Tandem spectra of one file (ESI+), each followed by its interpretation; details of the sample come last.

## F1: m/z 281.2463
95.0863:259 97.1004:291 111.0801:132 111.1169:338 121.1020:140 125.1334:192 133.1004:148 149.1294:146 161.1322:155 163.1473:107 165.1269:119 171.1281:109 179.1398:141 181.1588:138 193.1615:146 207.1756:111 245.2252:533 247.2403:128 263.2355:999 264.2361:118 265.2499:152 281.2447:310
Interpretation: Composition C18H33O2+; not identified further. Likely class: Fatty Acyls. Estimated probability 1.00. tR 7.3 min.
Fragment ions: m/z 281.2447 C18H33O2+ precursor; m/z 263.2355 C18H31O+ loss of H2O; m/z 245.2252 C18H29+ loss of 2 H2O; m/z 207.1756 C14H23O+ loss of C4H10O; m/z 181.1588 C12H21O+; m/z 165.1269 C11H17O+; m/z 163.1473 C12H19+; m/z 133.1004 C10H13+; m/z 125.1334 C9H17+; m/z 121.1020 C9H13+; m/z 111.1169 C8H15+; m/z 111.0801 C7H11O+; m/z 97.1004 C7H13+; m/z 95.0863 C7H11+

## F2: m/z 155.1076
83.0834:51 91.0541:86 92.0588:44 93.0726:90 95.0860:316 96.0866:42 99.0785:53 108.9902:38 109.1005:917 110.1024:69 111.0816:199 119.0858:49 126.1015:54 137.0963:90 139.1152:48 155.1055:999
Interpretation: Composition C9H15O2+; not identified further. Estimated probability 0.92. tR 6.3 min.
Fragment ions: m/z 155.1055 C9H15O2+ precursor; m/z 137.0963 C9H13O+ loss of H2O; m/z 119.0858 C9H11+ loss of 2 H2O; m/z 111.0816 C7H11O+ loss of C2H4O; m/z 109.1005 C8H13+ loss of CH2O2; m/z 95.0860 C7H11+ loss of C2H4O2; m/z 91.0541 C7H7+ loss of C2H8O2

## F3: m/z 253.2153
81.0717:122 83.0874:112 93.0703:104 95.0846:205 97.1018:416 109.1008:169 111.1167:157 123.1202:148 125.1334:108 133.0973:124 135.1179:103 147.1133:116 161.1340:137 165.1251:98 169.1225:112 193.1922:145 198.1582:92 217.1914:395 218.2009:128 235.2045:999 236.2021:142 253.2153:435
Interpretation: Composition C16H29O2+; not identified further. Estimated probability 0.99. tR 5.5 min.
Fragment ions: m/z 253.2153 C16H29O2+ precursor; m/z 235.2045 C16H27O+ loss of H2O; m/z 169.1225 C10H17O2+ loss of C6H12; m/z 135.1179 C10H15+; m/z 125.1334 C9H17+; m/z 111.1167 C8H15+; m/z 109.1008 C8H13+; m/z 97.1018 C7H13+; m/z 95.0846 C7H11+; m/z 93.0703 C7H9+

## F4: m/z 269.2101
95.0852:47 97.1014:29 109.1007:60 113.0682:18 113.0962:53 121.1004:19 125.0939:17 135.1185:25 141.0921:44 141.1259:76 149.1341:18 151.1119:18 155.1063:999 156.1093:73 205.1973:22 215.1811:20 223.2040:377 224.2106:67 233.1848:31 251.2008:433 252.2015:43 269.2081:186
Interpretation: Composition C16H29O3+; not identified further. Estimated probability 0.95. tR 5.7 min.
Fragment ions: m/z 269.2081 C16H29O3+ precursor; m/z 251.2008 C16H27O2+ loss of H2O; m/z 223.2040 C15H27O+ loss of CH2O2; m/z 155.1063 C9H15O2+; m/z 141.1259 C9H17O+; m/z 141.0921 C8H13O2+; m/z 113.0962 C7H13O+; m/z 109.1007 C8H13+; m/z 95.0852 C7H11+

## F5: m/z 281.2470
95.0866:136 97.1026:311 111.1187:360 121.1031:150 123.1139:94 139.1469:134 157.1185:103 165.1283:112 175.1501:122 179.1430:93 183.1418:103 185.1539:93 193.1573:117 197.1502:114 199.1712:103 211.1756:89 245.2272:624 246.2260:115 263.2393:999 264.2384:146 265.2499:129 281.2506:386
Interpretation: Composition C18H33O2+; not identified further. Likely class: Fatty Acyls. Estimated probability 1.00. tR 7.4 min.
Fragment ions: m/z 281.2506 C18H33O2+ precursor; m/z 263.2393 C18H31O+ loss of H2O; m/z 245.2272 C18H29+ loss of 2 H2O; m/z 199.1712 C12H23O2+ loss of C6H10; m/z 193.1573 C13H21O+ loss of C5H12O; m/z 185.1539 C11H21O2+ loss of C7H12; m/z 179.1430 C12H19O+; m/z 165.1283 C11H17O+; m/z 139.1469 C10H19+; m/z 97.1026 C7H13+; m/z 95.0866 C7H11+

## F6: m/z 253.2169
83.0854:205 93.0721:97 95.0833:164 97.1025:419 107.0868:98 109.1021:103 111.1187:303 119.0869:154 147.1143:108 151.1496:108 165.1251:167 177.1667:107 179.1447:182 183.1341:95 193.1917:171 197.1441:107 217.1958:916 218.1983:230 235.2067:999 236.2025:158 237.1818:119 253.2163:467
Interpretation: Composition C16H29O2+; not identified further. Estimated probability 0.99. tR 5.5 min.
Fragment ions: m/z 253.2163 C16H29O2+ precursor; m/z 235.2067 C16H27O+ loss of H2O; m/z 217.1958 C16H25+ loss of 2 H2O; m/z 179.1447 C12H19O+ loss of C4H10O; m/z 151.1496 C11H19+; m/z 119.0869 C9H11+; m/z 109.1021 C8H13+; m/z 107.0868 C8H11+; m/z 97.1025 C7H13+; m/z 83.0854 C6H11+

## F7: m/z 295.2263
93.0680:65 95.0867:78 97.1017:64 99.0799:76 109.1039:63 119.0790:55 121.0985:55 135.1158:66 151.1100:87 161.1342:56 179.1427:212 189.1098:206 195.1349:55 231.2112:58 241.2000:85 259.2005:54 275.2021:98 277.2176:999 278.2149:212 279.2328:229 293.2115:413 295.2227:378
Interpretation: Composition C18H31O3+; not identified further. Likely class: Fatty Acyls. Estimated probability 1.00. tR 5.9 min.
Fragment ions: m/z 277.2176 C18H29O2+ loss of H2O; m/z 231.2112 C17H27+ loss of CH2O2 + H2O; m/z 179.1427 C12H19O+; m/z 161.1342 C12H17+; m/z 135.1158 C10H15+; m/z 99.0799 C6H11O+; m/z 97.1017 C7H13+; m/z 95.0867 C7H11+

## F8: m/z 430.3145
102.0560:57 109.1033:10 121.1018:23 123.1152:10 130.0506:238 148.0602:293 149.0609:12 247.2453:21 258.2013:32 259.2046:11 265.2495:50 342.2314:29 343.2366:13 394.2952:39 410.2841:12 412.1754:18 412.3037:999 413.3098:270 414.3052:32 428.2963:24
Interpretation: Likely formula C23H43NO6 ([M+H]+, ion C23H44NO6+). Estimated probability 0.99. tR 5.6 min.
Candidates for C23H43NO6 [M+H]+, with the chance of each: 30% 2-(12-hydroxyoctadecanoylamino)pentanedioic acid, CCCCCCC(O)CCCCCCCCCCC(=O)NC(CCC(=O)O)C(=O)O; 9% 3-hydroxyoctadecanoyl glutamic acid, CCCCCCCCCCCCCCCC(O)CC(=O)NC(CCC(=O)O)C(=O)O (in silico); 61% other
Fragment ions: m/z 412.3037 C23H42NO5+ loss of H2O; m/z 148.0602 C5H10NO4+; m/z 130.0506 C5H8NO3+; m/z 102.0560 C4H8NO2+

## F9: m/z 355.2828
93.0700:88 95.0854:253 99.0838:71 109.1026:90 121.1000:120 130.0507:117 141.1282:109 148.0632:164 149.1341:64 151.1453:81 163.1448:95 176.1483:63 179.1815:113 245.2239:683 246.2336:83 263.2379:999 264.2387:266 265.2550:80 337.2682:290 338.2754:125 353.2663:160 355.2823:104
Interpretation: Composition C21H39O4+; not identified further. Estimated probability 1.00. tR 5.8 min.
Fragment ions: m/z 355.2823 C21H39O4+ precursor; m/z 265.2550 C18H33O+ loss of C3H6O3; m/z 263.2379 C18H31O+ loss of C3H8O3; m/z 245.2239 C18H29+; m/z 179.1815 C13H23+; m/z 149.1341 C11H17+; m/z 141.1282 C9H17O+; m/z 121.1000 C9H13+; m/z 109.1026 C8H13+; m/z 95.0854 C7H11+; m/z 93.0700 C7H9+

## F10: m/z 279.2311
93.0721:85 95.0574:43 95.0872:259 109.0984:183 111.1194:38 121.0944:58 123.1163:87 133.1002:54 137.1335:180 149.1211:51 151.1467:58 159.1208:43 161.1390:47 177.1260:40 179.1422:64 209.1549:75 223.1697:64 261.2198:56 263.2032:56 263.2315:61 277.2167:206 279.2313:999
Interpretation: Composition C18H31O2+; not identified further. Estimated probability 0.99. tR 5.7 min.
Fragment ions: m/z 279.2313 C18H31O2+ precursor; m/z 263.2032 C17H27O2+ loss of CH4; m/z 261.2198 C18H29O+ loss of H2O; m/z 223.1697 C14H23O2+ loss of C4H8; m/z 209.1549 C13H21O2+ loss of C5H10; m/z 179.1422 C12H19O+; m/z 177.1260 C12H17O+; m/z 151.1467 C11H19+; m/z 137.1335 C10H17+; m/z 133.1002 C10H13+; m/z 123.1163 C9H15+; m/z 95.0872 C7H11+

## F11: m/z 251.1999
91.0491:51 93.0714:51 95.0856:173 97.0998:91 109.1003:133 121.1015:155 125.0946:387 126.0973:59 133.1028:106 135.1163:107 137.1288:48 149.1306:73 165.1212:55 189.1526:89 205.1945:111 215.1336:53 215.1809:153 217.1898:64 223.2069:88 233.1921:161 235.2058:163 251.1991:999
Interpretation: Composition C16H27O2+; not identified further. Estimated probability 1.00. tR 5.7 min.
Fragment ions: m/z 251.1991 C16H27O2+ precursor; m/z 233.1921 C16H25O+ loss of H2O; m/z 223.2069 C15H27O+ loss of CO; m/z 215.1809 C16H23+ loss of 2 H2O; m/z 205.1945 C15H25+ loss of CH2O2; m/z 135.1163 C10H15+; m/z 133.1028 C10H13+; m/z 125.0946 C8H13O+; m/z 121.1015 C9H13+; m/z 109.1003 C8H13+; m/z 97.0998 C7H13+; m/z 95.0856 C7H11+; m/z 93.0714 C7H9+

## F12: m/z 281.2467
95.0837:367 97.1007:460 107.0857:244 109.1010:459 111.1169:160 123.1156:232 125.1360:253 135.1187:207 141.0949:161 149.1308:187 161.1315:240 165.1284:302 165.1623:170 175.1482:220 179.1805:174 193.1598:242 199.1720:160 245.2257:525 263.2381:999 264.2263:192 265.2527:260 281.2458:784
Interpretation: Composition C18H33O2+; not identified further. Estimated probability 1.00. tR 6.7 min.
Fragment ions: m/z 263.2381 C18H31O+ loss of H2O; m/z 245.2257 C18H29+ loss of 2 H2O; m/z 193.1598 C13H21O+ loss of C5H12O; m/z 179.1805 C13H23+; m/z 165.1623 C12H21+; m/z 165.1284 C11H17O+; m/z 123.1156 C9H15+; m/z 111.1169 C8H15+; m/z 109.1010 C8H13+; m/z 107.0857 C8H11+; m/z 97.1007 C7H13+

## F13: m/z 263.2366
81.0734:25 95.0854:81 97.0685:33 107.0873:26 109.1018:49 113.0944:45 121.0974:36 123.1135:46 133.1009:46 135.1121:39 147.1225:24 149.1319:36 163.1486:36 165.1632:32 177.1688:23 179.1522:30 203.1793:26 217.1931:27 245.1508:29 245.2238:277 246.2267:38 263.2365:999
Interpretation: Composition C18H31O+; not identified further. Likely class: Fatty Acyls. Estimated probability 1.00. tR 6.2 min.
Fragment ions: m/z 263.2365 C18H31O+ precursor; m/z 245.2238 C18H29+ loss of H2O; m/z 217.1931 C16H25+ loss of C2H6O; m/z 203.1793 C15H23+ loss of C3H8O; m/z 165.1632 C12H21+ loss of C6H10O; m/z 163.1486 C12H19+; m/z 149.1319 C11H17+; m/z 133.1009 C10H13+; m/z 113.0944 C7H13O+; m/z 109.1018 C8H13+; m/z 107.0873 C8H11+; m/z 95.0854 C7H11+

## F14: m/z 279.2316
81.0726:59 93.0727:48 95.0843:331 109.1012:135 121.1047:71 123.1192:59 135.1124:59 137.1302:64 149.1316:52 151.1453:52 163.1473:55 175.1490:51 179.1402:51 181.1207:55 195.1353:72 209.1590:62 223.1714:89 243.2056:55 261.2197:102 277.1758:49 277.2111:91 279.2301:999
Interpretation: Composition C18H31O2+; not identified further. Estimated probability 1.00. tR 5.8 min.
Fragment ions: m/z 279.2301 C18H31O2+ precursor; m/z 261.2197 C18H29O+ loss of H2O; m/z 223.1714 C14H23O2+ loss of C4H8; m/z 181.1207 C11H17O2+ loss of C7H14; m/z 175.1490 C13H19+; m/z 163.1473 C12H19+; m/z 149.1316 C11H17+; m/z 109.1012 C8H13+; m/z 95.0843 C7H11+

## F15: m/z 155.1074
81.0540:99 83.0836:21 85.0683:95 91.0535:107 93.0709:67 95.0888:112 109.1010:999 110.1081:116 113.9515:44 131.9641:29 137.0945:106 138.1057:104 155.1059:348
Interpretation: Likely formula C9H14O2 ([M+H]+, ion C9H15O2+). Estimated probability 0.94. tR 6.4 min.
Candidates for C9H14O2 [M+H]+, with the chance of each: 43% 2-nonen-4-olide, CCCCCC1C=CC(=O)O1; 5% 2-butan-2-yl-2,3-dihydropyran-6-one, CCC(C)C1CC=CC(=O)O1; 3% 2-butyl-3-methyl-2H-furan-5-one, CCCCC1OC(=O)C=C1C; 49% other
Fragment ions: m/z 155.1059 C9H15O2+ precursor; m/z 137.0945 C9H13O+ loss of H2O; m/z 109.1010 C8H13+ loss of CH2O2; m/z 93.0709 C7H9+ loss of C2H6O2; m/z 91.0535 C7H7+ loss of C2H8O2

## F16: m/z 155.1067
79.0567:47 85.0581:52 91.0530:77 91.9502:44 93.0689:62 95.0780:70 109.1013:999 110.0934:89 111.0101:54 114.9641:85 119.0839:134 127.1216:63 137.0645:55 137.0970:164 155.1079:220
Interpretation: Likely formula C9H14O2 ([M+H]+, ion C9H15O2+). Estimated probability 0.91. tR 5.8 min.
Candidates for C9H14O2 [M+H]+, with the chance of each: 10% 4-methyl-2-propan-2-yl-2,3-dihydropyran-6-one, CC1=CC(=O)OC(C(C)C)C1; 10% 2-nonen-4-olide, CCCCCC1C=CC(=O)O1; 4% 2-butan-2-yl-2,3-dihydropyran-6-one, CCC(C)C1CC=CC(=O)O1; 3% 2-butyl-3-methyl-2H-furan-5-one, CCCCC1OC(=O)C=C1C; 3% 2-(3-methylcyclohexen-1-yl)acetic acid, CC1C=C(CC(=O)O)CCC1; 70% other
Fragment ions: m/z 155.1079 C9H15O2+ precursor; m/z 137.0970 C9H13O+ loss of H2O; m/z 119.0839 C9H11+ loss of 2 H2O; m/z 109.1013 C8H13+ loss of CH2O2; m/z 93.0689 C7H9+ loss of C2H6O2; m/z 91.0530 C7H7+ loss of C2H8O2

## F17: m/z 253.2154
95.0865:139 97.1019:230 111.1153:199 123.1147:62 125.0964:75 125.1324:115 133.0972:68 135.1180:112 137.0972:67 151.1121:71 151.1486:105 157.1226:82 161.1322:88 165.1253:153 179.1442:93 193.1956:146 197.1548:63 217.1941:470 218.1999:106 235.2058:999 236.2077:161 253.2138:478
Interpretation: Composition C16H29O2+; not identified further. Estimated probability 0.99. tR 5.5 min.
Fragment ions: m/z 253.2138 C16H29O2+ precursor; m/z 235.2058 C16H27O+ loss of H2O; m/z 217.1941 C16H25+ loss of 2 H2O; m/z 197.1548 C12H21O2+ loss of C4H8; m/z 193.1956 C14H25+ loss of C2H4O2; m/z 179.1442 C12H19O+ loss of C4H10O; m/z 157.1226 C9H17O2+ loss of C7H12; m/z 151.1486 C11H19+; m/z 151.1121 C10H15O+; m/z 137.0972 C9H13O+; m/z 135.1180 C10H15+; m/z 125.1324 C9H17+; m/z 125.0964 C8H13O+; m/z 111.1153 C8H15+; m/z 97.1019 C7H13+; m/z 95.0865 C7H11+

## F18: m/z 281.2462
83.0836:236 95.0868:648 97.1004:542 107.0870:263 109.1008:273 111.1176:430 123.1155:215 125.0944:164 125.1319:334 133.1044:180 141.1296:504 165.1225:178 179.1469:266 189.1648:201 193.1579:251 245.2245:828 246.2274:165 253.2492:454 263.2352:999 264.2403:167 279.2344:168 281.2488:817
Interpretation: Composition C18H33O2+; not identified further. Estimated probability 1.00. tR 6.7 min.
Fragment ions: m/z 281.2488 C18H33O2+ precursor; m/z 263.2352 C18H31O+ loss of H2O; m/z 245.2245 C18H29+ loss of 2 H2O; m/z 193.1579 C13H21O+ loss of C5H12O; m/z 125.1319 C9H17+; m/z 125.0944 C8H13O+; m/z 123.1155 C9H15+; m/z 111.1176 C8H15+; m/z 109.1008 C8H13+; m/z 107.0870 C8H11+; m/z 97.1004 C7H13+; m/z 95.0868 C7H11+

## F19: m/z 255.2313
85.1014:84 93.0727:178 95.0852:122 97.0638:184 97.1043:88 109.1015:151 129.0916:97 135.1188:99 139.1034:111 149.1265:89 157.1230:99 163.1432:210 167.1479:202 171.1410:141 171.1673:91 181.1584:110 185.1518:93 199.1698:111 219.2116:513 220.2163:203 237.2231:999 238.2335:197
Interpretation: Composition C16H31O2+; not identified further. Estimated probability 0.99. tR 5.8 min.
Fragment ions: m/z 237.2231 C16H29O+ loss of H2O; m/z 219.2116 C16H27+ loss of 2 H2O; m/z 199.1698 C12H23O2+ loss of C4H8; m/z 185.1518 C11H21O2+ loss of C5H10; m/z 181.1584 C12H21O+ loss of C4H10O; m/z 157.1230 C9H17O2+ loss of C7H14; m/z 129.0916 C7H13O2+; m/z 109.1015 C8H13+; m/z 97.0638 C6H9O+; m/z 95.0852 C7H11+; m/z 85.1014 C6H13+

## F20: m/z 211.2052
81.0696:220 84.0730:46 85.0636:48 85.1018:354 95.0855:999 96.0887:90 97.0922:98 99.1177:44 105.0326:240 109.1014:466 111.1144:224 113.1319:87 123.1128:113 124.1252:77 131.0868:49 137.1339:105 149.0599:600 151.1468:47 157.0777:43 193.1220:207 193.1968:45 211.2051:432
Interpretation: Composition C14H27O+; not identified further. Estimated probability 0.99. tR 7.0 min.
Fragment ions: m/z 211.2051 C14H27O+ precursor; m/z 193.1968 C14H25+ loss of H2O; m/z 151.1468 C11H19+ loss of C3H8O; m/z 137.1339 C10H17+ loss of C4H10O; m/z 113.1319 C8H17+ loss of C6H10O; m/z 109.1014 C8H13+; m/z 99.1177 C7H15+; m/z 95.0855 C7H11+; m/z 85.1018 C6H13+; m/z 85.0636 C5H9O+; m/z 81.0696 C6H9+

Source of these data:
Organism or sample type: Homo sapiens
Mass spectrometer: maXis
Preparation in this study: Swabs extracted with 80% methanol containing sulfamethazine, sonicated, incubated, lyophilised; reverse-phase C18 LC-MS/MS on a maXis II QTOF, positive electrospray.
Sample: extract: 80% methanol; method: reverse phase C18, positive ESI, maXis II; treatment: decomposition of donor body outdoors; material: skin swab; clinical group: deceased
Project: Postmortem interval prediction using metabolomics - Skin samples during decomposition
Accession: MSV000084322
